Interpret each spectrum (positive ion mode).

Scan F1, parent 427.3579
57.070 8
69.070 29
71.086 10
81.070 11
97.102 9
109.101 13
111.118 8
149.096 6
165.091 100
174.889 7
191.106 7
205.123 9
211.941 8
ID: The ion is C29H47O2+. Likely class: Prenol lipids. tR 8.1 min.
Peak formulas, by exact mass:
205.123 C13H17O2+
191.106 C12H15O2+
165.091 C10H13O2+
149.096 C10H13O+
111.118 C8H15+
109.101 C8H13+
97.102 C7H13+
81.070 C6H9+
71.086 C5H11+
69.070 C5H9+
57.070 C4H9+

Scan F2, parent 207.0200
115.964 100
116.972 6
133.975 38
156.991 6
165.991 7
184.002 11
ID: Unknown. tR 8.2 min.

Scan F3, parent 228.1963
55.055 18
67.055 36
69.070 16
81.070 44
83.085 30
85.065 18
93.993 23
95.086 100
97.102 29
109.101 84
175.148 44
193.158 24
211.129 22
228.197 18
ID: The ion is C13H26NO2+. tR 8.3 min.
Peak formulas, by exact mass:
228.197 precursor
193.158 C13H21O+
175.148 C13H19+
109.101 C8H13+
97.102 C7H13+
95.086 C7H11+
85.065 C5H9O+
83.085 C6H11+
81.070 C6H9+
69.070 C5H9+
67.055 C5H7+
55.055 C4H7+

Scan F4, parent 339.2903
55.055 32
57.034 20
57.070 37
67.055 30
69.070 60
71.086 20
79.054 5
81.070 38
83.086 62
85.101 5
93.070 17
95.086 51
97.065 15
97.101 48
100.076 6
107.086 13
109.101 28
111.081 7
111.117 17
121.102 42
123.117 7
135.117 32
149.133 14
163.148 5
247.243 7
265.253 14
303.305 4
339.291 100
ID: C21H39O3+; most likely C21H40O4 as [M+H-H2O]+. No structure assigned. Likely class: Glycerolipids. tR 8.3 min.
Peak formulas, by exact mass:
339.291 precursor
265.253 C18H33O+
247.243 C18H31+
163.148 C12H19+
149.133 C11H17+
135.117 C10H15+
123.117 C9H15+
121.102 C9H13+
111.117 C8H15+
111.081 C7H11O+
109.101 C8H13+
107.086 C8H11+
97.101 C7H13+
97.065 C6H9O+
95.086 C7H11+
93.070 C7H9+
85.101 C6H13+
83.086 C6H11+
81.070 C6H9+
79.054 C6H7+
71.086 C5H11+
69.070 C5H9+
67.055 C5H7+
57.070 C4H9+
57.034 C3H5O+
55.055 C4H7+

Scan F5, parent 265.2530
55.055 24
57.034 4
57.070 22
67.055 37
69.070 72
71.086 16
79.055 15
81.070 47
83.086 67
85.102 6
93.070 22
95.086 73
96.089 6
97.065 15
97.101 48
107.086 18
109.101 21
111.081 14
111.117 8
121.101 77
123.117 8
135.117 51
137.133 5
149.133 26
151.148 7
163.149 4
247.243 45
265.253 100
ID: The ion is C18H33O+. Likely class: Fatty Acyls. tR 8.3 min.
Peak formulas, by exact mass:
265.253 precursor
247.243 C18H31+
163.149 C12H19+
151.148 C11H19+
149.133 C11H17+
137.133 C10H17+
135.117 C10H15+
123.117 C9H15+
121.101 C9H13+
111.117 C8H15+
111.081 C7H11O+
109.101 C8H13+
107.086 C8H11+
97.101 C7H13+
97.065 C6H9O+
95.086 C7H11+
93.070 C7H9+
85.102 C6H13+
83.086 C6H11+
81.070 C6H9+
79.055 C6H7+
71.086 C5H11+
69.070 C5H9+
67.055 C5H7+
57.070 C4H9+
57.034 C3H5O+
55.055 C4H7+

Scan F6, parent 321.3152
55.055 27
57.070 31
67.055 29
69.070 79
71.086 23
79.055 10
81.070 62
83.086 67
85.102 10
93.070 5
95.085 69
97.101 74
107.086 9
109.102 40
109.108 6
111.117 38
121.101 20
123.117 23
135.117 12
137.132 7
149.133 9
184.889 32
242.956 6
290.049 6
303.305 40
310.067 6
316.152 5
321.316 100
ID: The ion is C22H41O+. Likely class: Fatty Acyls. tR 9.0 min.
Peak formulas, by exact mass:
321.316 precursor
303.305 C22H39+
149.133 C11H17+
137.132 C10H17+
135.117 C10H15+
123.117 C9H15+
121.101 C9H13+
111.117 C8H15+
109.102 C8H13+
107.086 C8H11+
97.101 C7H13+
95.085 C7H11+
93.070 C7H9+
85.102 C6H13+
83.086 C6H11+
81.070 C6H9+
79.055 C6H7+
71.086 C5H11+
69.070 C5H9+
67.055 C5H7+
57.070 C4H9+
55.055 C4H7+

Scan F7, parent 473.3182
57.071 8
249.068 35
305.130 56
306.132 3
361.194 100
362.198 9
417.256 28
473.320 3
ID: C29H46O3P+; most likely C29H45O3P as [M+H]+. No structure assigned. Likely class: Benzene and substituted derivatives. tR 9.1 min.
Structure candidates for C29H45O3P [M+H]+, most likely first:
0.25 CC(C)(C)c1ccc(OP(C)(=O)Oc2ccc(C(C)(C)C)cc2C(C)(C)C)c(C(C)(C)C)c1
0.14 bis(2,4-ditert-butylphenyl) methyl phosphite, COP(Oc1ccc(C(C)(C)C)cc1C(C)(C)C)Oc1ccc(C(C)(C)C)cc1C(C)(C)C
0.11 Cc1cc(C(C)(C)C)c(OP(O)Oc2ccc(C(C)(C)C)cc2C(C)(C)C)c(C(C)(C)C)c1
0.50 not listed
Peak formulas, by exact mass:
473.320 precursor
417.256 C25H38O3P+
361.194 C21H30O3P+
305.130 C17H22O3P+
249.068 C13H14O3P+
57.071 C4H9+

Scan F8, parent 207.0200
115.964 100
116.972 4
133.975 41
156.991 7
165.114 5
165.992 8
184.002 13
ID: Unknown. tR 10.2 min.

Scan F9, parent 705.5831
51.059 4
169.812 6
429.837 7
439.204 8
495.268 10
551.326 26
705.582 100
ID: No annotation. tR 10.6 min.

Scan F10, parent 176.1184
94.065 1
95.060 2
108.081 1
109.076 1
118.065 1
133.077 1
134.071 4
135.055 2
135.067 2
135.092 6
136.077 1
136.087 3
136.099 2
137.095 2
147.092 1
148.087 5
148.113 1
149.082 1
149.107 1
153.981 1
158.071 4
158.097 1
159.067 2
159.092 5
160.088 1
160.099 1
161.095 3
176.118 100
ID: The ion is C10H14N3+. tR 11.8 min.
Peak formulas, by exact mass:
176.118 precursor
161.095 C9H11N3+•
160.099 C10H12N2+•
160.088 C9H10N3+
159.092 C10H11N2+
149.107 C9H13N2+
148.087 C8H10N3+
147.092 C9H11N2+
137.095 C7H11N3+•
136.099 C8H12N2+•
136.087 C7H10N3+
135.092 C8H11N2+
134.071 C7H8N3+
133.077 C8H9N2+
118.065 C8H8N+
109.076 C6H9N2+
108.081 C7H10N+
95.060 C5H7N2+
94.065 C6H8N+

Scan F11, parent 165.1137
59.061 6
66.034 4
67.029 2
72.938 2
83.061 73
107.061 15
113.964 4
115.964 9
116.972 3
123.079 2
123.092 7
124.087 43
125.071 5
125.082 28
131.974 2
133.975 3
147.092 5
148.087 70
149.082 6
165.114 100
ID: The ion is C8H13N4+. tR 11.8 min.
Peak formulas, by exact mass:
165.114 precursor
149.082 C7H9N4+
148.087 C8H10N3+
125.082 C5H9N4+
124.087 C6H10N3+
123.092 C7H11N2+
107.061 C6H7N2+
83.061 C4H7N2+
66.034 C4H4N+
59.061 C2H7N2+

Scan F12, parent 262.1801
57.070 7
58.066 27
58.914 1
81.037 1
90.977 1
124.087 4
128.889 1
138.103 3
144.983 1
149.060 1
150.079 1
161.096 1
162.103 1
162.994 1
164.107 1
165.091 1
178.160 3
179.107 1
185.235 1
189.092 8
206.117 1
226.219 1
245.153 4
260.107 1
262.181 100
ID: The ion is C16H24NO2+. tR 11.8 min.
Peak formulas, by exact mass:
262.181 precursor
245.153 C16H21O2+
189.092 C12H13O2+
179.107 C11H15O2+
178.160 C12H20N+
164.107 C10H14NO+
58.066 C3H8N+
57.070 C4H9+

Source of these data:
Species: Mus musculus
Instrument: Q Exactive
Study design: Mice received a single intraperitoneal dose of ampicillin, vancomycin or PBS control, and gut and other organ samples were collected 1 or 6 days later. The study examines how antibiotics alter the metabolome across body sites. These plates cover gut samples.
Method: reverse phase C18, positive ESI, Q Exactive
Extract: methanol-water (1:1)
Title: ABX 3D Mouse Plates 1-16
